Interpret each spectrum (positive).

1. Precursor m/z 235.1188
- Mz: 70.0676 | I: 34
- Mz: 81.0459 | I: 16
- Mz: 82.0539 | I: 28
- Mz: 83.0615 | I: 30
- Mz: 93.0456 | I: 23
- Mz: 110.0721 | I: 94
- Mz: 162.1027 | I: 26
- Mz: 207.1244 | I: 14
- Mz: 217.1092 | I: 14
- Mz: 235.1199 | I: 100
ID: C11H14N4O2, seen as [M+H]+. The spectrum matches Cyclo(his-pro), C(c1cnc[nH]1)C1NC(=O)C2CCCN2C1=O (MSI level 2). Compound class: Carboxylic acids and derivatives. Retention 84 s.

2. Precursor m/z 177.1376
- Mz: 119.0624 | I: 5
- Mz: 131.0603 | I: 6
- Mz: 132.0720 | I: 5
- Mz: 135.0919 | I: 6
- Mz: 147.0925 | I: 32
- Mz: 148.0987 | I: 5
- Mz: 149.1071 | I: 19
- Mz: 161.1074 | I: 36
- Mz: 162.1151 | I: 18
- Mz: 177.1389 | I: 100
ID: Ion formula C11H17N2+; adduct and structure open. Retention 127 s.

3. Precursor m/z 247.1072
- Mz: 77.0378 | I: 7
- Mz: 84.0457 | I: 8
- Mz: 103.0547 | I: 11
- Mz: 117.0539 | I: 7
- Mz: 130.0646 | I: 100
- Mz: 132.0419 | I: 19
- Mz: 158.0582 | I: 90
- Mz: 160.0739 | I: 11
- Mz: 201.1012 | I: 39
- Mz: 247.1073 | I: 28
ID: C13H15N2O3+; most likely C13H14N2O3 as [M+H]+. No structure assigned. Class: Carboxylic acids and derivatives. Retention 132 s.
Chance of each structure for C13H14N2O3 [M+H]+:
CC1NC(C(=O)O)CC12C(=O)Nc1ccccc12 (in silico), p=10%
CC1NC(C)C2(OC1=O)C(=O)Nc1ccccc12 (in silico), p=3%
none of these, p=87%

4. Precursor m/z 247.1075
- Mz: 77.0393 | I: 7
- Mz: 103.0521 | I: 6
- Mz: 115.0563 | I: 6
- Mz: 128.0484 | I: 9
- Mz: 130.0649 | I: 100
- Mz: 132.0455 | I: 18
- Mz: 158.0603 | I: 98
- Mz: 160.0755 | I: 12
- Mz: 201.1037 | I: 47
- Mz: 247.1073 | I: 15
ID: Ion formula C13H15N2O3+; adduct and structure open. Class: Carboxylic acids and derivatives. Retention 169 s.

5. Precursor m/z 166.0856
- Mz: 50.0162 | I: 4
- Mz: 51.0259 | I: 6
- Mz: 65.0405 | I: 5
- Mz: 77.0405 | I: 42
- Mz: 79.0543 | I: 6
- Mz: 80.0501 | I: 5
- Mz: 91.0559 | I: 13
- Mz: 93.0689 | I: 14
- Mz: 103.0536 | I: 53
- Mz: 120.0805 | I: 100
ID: [M+H]+, C9H11NO2, NC(Cc1ccccc1)C(=O)O, Phenylalanine [level 2]. Retention 181 s.

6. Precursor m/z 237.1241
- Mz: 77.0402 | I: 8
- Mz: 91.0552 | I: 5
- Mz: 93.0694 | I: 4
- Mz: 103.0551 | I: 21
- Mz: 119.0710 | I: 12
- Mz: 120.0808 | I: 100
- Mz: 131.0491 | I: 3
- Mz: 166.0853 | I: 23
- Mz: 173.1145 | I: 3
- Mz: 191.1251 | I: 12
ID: C12H17N2O3+; most likely C12H16N2O3 as [M+H]+. No structure assigned. Class: Carboxylic acids and derivatives. Retention 190 s.
Chance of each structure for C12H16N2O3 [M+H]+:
2-(ethylcarbamoylamino)-3-phenylpropanoic acid, CCNC(=O)NC(Cc1ccccc1)C(=O)O, p=14%
Ala-phe, CC(N)C(=O)NC(Cc1ccccc1)C(=O)O, p=11%
beta-Ala-Phe, NCCC(=O)NC(Cc1ccccc1)C(=O)O, p=5%
none of these, p=70%

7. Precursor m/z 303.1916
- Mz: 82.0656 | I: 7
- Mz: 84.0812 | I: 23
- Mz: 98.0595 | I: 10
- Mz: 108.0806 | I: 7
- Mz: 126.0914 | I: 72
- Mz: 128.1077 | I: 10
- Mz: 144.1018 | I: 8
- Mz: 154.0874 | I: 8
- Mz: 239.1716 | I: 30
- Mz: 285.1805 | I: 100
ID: C14H27N2O5+; most likely C14H26N2O5 as [M+H]+. No structure assigned. Retention 190 s.

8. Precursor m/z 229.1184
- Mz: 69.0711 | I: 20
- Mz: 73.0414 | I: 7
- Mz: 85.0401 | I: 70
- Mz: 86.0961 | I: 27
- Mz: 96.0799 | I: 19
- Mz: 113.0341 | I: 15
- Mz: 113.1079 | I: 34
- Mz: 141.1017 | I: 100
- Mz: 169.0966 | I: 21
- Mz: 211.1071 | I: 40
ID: C10H17N2O4+; most likely C10H16N2O4 as [M+H]+. No structure assigned. Class: Carboxylic acids and derivatives. Retention 204 s.
Chance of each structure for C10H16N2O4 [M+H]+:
2-(5-butan-2-yl-3,6-dioxopiperazin-2-yl)acetic acid, CCC(C)C1NC(=O)C(CC(=O)O)NC1=O (in silico), p=10%
CC(C)CC1NC(=O)C(CC(=O)O)NC1=O, p=9%
none of these, p=81%

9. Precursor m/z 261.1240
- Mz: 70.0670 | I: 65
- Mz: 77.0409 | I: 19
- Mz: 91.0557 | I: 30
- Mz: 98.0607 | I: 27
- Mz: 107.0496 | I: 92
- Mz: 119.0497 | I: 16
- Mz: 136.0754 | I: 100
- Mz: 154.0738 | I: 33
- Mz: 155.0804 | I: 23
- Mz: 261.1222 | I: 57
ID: cyclo(tyrosyl-prolyl), O=C1NC(Cc2ccc(O)cc2)C(=O)N2CCCC12 or a close isomer (C14H16N2O3, [M+H]+). Retention 204 s.
Chance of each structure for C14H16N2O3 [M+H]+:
cyclo(tyrosyl-prolyl), O=C1NC(Cc2ccc(O)cc2)C(=O)N2CCCC12, p=96%
none of these, p=4%

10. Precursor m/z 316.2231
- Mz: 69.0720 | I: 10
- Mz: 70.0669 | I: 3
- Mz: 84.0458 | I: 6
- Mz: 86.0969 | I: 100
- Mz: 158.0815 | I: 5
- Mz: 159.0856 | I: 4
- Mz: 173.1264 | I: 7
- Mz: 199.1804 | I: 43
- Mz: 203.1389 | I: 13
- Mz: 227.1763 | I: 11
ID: C15H30N3O4+; most likely C15H29N3O4 as [M+H]+. No structure assigned. Class: Polypeptides. Retention 209 s.
Chance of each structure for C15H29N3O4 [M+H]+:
Ile-Ile-Ala, CCC(C)C(N)C(=O)NC(C(=O)NC(C)C(=O)O)C(C)CC, p=6%
Leu-Leu-Ala, CC(C)CC(N)C(=O)NC(CC(C)C)C(=O)NC(C)C(=O)O, p=6%
Ile-Leu-Ala, CCC(C)C(N)C(=O)NC(CC(C)C)C(=O)NC(C)C(=O)O, p=6%
Leu-Ile-Ala, CCC(C)C(NC(=O)C(N)CC(C)C)C(=O)NC(C)C(=O)O, p=5%
none of these, p=77%

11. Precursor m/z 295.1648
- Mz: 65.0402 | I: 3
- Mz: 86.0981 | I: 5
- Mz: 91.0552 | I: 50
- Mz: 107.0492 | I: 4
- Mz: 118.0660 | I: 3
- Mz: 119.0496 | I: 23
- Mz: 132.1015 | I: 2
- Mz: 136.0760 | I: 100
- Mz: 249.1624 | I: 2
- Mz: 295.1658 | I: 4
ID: H-Tyr-Leu-OH, CC(C)CC(NC(=O)C(N)Cc1ccc(O)cc1)C(=O)O or a close isomer (C15H22N2O4, [M+H]+). Retention 218 s.
Chance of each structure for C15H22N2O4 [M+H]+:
H-Tyr-Leu-OH, CC(C)CC(NC(=O)C(N)Cc1ccc(O)cc1)C(=O)O, p=20%
H-Tyr-Ile-OH, CCC(C)C(NC(=O)C(N)Cc1ccc(O)cc1)C(=O)O, p=9%
none of these, p=71%

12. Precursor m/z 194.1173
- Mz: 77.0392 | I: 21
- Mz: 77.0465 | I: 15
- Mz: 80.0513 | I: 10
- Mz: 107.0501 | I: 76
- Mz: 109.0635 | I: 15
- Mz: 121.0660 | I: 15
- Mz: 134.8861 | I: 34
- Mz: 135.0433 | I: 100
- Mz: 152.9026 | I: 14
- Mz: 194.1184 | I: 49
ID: Ion formula C11H16NO2+; adduct and structure open. Retention 249 s.

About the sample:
Source given for the study: vinegar
Acquired on: Agilent 5977B,  TripleTOF5600
Material: commercial vinegar
Title: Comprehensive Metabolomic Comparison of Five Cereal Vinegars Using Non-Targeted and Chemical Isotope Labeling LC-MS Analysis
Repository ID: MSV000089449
